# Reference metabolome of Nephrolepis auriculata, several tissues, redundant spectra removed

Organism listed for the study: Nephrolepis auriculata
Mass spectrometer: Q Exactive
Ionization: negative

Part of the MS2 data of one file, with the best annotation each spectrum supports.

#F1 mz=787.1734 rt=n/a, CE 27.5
strong (>30%): 418.0333 727.1517 [C34H31O18- (loss of C2H4O2)] 787.1727 [C36H35O20- (precursor)] 419.0405 373.0353 269.0092 389.0306
medium (5-30%): 390.0376 728.1537 283.0251
Interpretation: Composition C36H35O20-; not identified further. Estimated probability 0.93.

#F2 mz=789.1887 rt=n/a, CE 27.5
strong (>30%): 609.1462 [C27H29O16-] 300.0277 [C15H8O7-•] 271.0250 301.0345
medium (5-30%): 255.0298 326.0432 135.0454 [C8H7O2-] 610.1498 635.1625 [C29H31O16-] 283.0257
Interpretation: C36H37O20-; most likely C36H38O20 as [M-H]-. No structure assigned. Estimated probability 0.94.

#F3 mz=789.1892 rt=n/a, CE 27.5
strong (>30%): 300.0277 [C15H8O7-•] 301.0352 151.0039 609.1462 [C27H29O16-] 271.0250 789.1880 [C36H37O20- (precursor)] 178.9989
medium (5-30%): 437.0880 [C23H17O9-] 481.0776 255.0301
Interpretation: C36H37O20-; most likely C36H38O20 as [M-H]-. No structure assigned. Class: Flavonoids. Estimated probability 0.94.

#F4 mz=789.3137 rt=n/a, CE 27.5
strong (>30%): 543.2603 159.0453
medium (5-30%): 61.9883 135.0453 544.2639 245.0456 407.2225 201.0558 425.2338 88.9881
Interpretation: Unassigned.

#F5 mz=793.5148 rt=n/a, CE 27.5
strong (>30%): 80.9652 [HO3S-] 793.5156 [C41H77O12S- (precursor)]
medium (5-30%): 94.9810 [CH3O3S-] 225.0077 [C6H9O7S-] 79.9575 164.9863 [C4H5O5S-] 71.0139 [C3H3O2-] 148.9914 [C4H5O4S-] 78.9860 [CH3O2S-] 152.9857
Interpretation: [M-H]- of SQDG 32:0, C41H78O12S (rule-based lipid annotation).

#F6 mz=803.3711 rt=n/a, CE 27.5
strong (>30%): 59.0139 [C2H3O2-]
medium (5-30%): 71.0138 [C3H3O2-] 315.1818 [C16H27O6-] 101.0245 [C4H5O3-] 85.0295 [C4H5O2-]
weak (<5%): 96.9601 113.0246 [C5H5O3-] 161.0452 [C6H9O5-] 73.0294 357.1912
Interpretation: Composition C38H59O18-; not identified further. Estimated probability 0.99.

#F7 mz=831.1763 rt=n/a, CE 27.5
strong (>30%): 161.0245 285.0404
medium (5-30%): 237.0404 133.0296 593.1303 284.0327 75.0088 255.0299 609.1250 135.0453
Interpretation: Unknown.

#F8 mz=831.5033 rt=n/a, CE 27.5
strong (>30%): 831.5025 [C43H76O13P- (precursor)] 78.9591 [O3P-] 255.2330 [C16H31O2-] 277.2174 [C18H29O2-] 241.0119 [C6H10O8P-]
medium (5-30%): 152.9961 [C3H6O5P-] 96.9697 [H2O4P-] 80.9652 391.2254 223.0015 [C6H8O7P-]
Interpretation: phosphatidylinositol; PI 16:0_18:3; C43H77O13P; [M-H]-.

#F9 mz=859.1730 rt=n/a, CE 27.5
strong (>30%): 285.0404 [C15H9O6-] 593.1306 [C30H25O13-] 284.0327 [C15H8O6-•] 145.0296 [C9H5O2-] 255.0302
medium (5-30%): 227.0350 [C13H7O4-] 119.0503 [C8H7O-] 229.0506 [C13H9O4-] 117.0347 [C8H5O-] 594.1333
Interpretation: C42H35O20-; most likely C42H36O20 as [M-H]-. No structure assigned. Class: Flavonoids. Estimated probability 0.97.

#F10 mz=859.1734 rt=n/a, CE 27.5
strong (>30%): 285.0405 [C15H9O6-]
medium (5-30%): 284.0326 [C15H8O6-•] 255.0299 757.1776 [C39H33O16-] 229.0508 [C13H9O4-] 211.0766 [C14H11O2-] 227.0350 [C13H7O4-] 286.0440 447.0927 257.0457 [C14H9O5-]
Interpretation: C42H35O20-; most likely C42H36O20 as [M-H]-. No structure assigned. Class: Flavonoids. Estimated probability 0.97.

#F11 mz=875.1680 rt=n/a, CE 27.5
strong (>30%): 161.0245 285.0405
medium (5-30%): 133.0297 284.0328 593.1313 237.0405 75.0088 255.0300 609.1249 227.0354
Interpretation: Unknown.

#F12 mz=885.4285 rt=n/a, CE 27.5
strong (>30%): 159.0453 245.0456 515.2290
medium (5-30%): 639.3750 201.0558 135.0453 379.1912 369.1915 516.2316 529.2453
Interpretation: Unassigned.

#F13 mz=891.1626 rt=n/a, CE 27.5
strong (>30%): 161.0246 [C9H5O3-] 301.0352 300.0276 [C15H8O7-•] 609.1255 [C30H25O14-] 271.0249 151.0037
medium (5-30%): 463.0887 [C21H19O12-] 255.0299 133.0296 [C8H5O2-] 625.1205 [C30H25O15-]
Interpretation: C42H35O22-; most likely C42H36O22 as [M-H]-. No structure assigned. Estimated probability 0.96.

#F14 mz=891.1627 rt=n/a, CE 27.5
strong (>30%): 161.0245 [C9H5O3-] 609.1250 285.0405 [C15H9O6-] 301.0352 300.0276 [C15H8O7-•] 255.0300 271.0249 151.0037
medium (5-30%): 133.0297 [C8H5O2-] 284.0327 [C15H8O6-•]
Interpretation: C42H35O22-; most likely C42H36O22 as [M-H]-. No structure assigned. Class: Flavonoids. Estimated probability 0.95.

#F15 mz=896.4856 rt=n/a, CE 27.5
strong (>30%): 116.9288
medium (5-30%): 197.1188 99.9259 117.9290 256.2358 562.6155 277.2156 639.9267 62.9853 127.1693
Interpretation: Unassigned.

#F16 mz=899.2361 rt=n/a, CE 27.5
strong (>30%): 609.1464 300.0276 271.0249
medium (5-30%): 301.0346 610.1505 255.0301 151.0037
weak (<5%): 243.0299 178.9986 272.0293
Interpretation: Not annotated.

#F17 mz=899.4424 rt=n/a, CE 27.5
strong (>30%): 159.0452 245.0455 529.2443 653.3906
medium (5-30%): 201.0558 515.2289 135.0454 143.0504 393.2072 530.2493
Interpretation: Unknown.

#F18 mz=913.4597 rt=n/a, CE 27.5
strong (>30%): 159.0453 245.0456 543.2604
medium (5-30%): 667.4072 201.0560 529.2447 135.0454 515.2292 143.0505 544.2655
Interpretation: Not annotated.

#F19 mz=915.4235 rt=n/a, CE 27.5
strong (>30%): 371.2076 [C19H31O7-] 413.2183 [C21H33O8-] 71.0139 [C3H3O2-] 101.0245 [C4H5O3-] 85.0296 [C4H5O2-] 113.0246 [C5H5O3-]
medium (5-30%): 73.0295 [C3H5O2-] 161.0457 [C6H9O5-] 89.0246 [C3H5O3-] 83.0138 [C4H3O2-]
Interpretation: Composition C44H67O20-; not identified further. Estimated probability 0.92.

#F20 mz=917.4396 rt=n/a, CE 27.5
strong (>30%): 71.0139 [C3H3O2-] 101.0245 [C4H5O3-] 73.0295 [C3H5O2-] 113.0246 [C5H5O3-] 161.0457 [C6H9O5-]
medium (5-30%): 83.0140 [C4H3O2-] 85.0296 [C4H5O2-] 669.3868 289.1658 711.3959
Interpretation: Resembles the [M-H]- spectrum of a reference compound (COC1C(O)C(OC2CCC3(C)C(CCC45CCC6C7(COC(=O)C7)OC4(O)C6(C)CCC35)C2)OC(C)C1OC1OC(CO)C(OC2OC(CO)C(O)C(O)C2O)C(O)C1O, m/z 873.4126); the precursor differs by +C2H4O. Ion C44H69O20-, neutral C44H70O20. The formula is firmer than the structure.

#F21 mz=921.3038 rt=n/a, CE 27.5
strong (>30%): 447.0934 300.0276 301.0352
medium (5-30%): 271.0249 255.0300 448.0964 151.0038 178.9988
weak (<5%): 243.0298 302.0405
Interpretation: Not annotated.

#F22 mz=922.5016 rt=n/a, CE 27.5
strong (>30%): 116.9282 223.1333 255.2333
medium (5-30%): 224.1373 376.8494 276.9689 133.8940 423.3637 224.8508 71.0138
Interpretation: Unknown.

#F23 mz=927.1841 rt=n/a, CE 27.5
strong (>30%): 463.0883 [C21H19O12-] 300.0276 [C15H8O7-•] 271.0248
medium (5-30%): 301.0349 255.0299 464.0914 151.0038 243.0299 [C13H7O5-]
weak (<5%): 178.9987 272.0296
Interpretation: Composition C42H39O24-; not identified further. Class: Flavonoids. Estimated probability 1.00.

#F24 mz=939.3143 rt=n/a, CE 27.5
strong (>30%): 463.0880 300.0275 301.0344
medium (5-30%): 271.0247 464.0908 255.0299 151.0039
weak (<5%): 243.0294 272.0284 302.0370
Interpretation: No confident match or formula.

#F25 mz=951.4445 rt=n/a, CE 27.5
strong (>30%): 101.0245 [C4H5O3-] 73.0295 [C3H5O2-] 71.0139 [C3H3O2-] 161.0457 [C6H9O5-] 113.0245 [C5H5O3-]
medium (5-30%): 149.0456 [C5H9O5-] 83.0139 [C4H3O2-] 431.2285 221.0668 [C8H13O7-] 89.0245 [C3H5O3-]
Interpretation: Composition C44H71O22-; not identified further. Estimated probability 0.93.

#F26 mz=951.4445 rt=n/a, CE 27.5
strong (>30%): 431.2288 [C21H35O9-]
medium (5-30%): 389.2185 [C19H33O8-] 71.0139 [C3H3O2-] 101.0245 [C4H5O3-] 89.0246 [C3H5O3-] 432.2327 113.0246 [C5H5O3-] 85.0296 [C4H5O2-] 161.0457 [C6H9O5-]
weak (<5%): 73.0295 [C3H5O2-]
Interpretation: Composition C44H71O22-; not identified further. Estimated probability 0.93.

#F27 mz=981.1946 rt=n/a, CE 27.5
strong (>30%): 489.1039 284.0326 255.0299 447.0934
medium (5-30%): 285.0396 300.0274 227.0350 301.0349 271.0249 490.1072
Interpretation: Unassigned.

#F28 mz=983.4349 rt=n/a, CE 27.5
strong (>30%): 447.2237 [C21H35O10-]
medium (5-30%): 387.2025 [C19H31O8-] 71.0138 [C3H3O2-] 101.0245 [C4H5O3-] 113.0246 [C5H5O3-] 89.0245 [C3H5O3-] 73.0295 [C3H5O2-] 448.2273 405.2131 [C19H33O9-] 85.0295 [C4H5O2-]
Interpretation: Composition C44H71O24-; not identified further. Estimated probability 0.95.

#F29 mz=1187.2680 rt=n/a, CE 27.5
strong (>30%): 285.0405 [C15H9O6-] 901.2198 [C45H41O20-] 284.0327 [C15H8O6-•]
medium (5-30%): 255.0299 1187.2673 [C60H51O26- (precursor)] 227.0351 [C13H7O4-] 229.0505 [C13H9O4-] 689.1358 327.0511 [C17H11O7-] 211.0764 [C14H11O2-]
Interpretation: Composition C60H51O26-; not identified further. Estimated probability 0.98.

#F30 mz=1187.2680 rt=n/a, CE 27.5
strong (>30%): 285.0403 [C15H9O6-] 593.1302 284.0327 [C15H8O6-•] 255.0299 901.2197 227.0350 [C13H7O4-]
medium (5-30%): 1187.2676 [C60H51O26- (precursor)] 145.0296 [C9H5O2-] 229.0505 [C13H9O4-] 256.0361
Interpretation: Composition C60H51O26-; not identified further. Estimated probability 0.98.
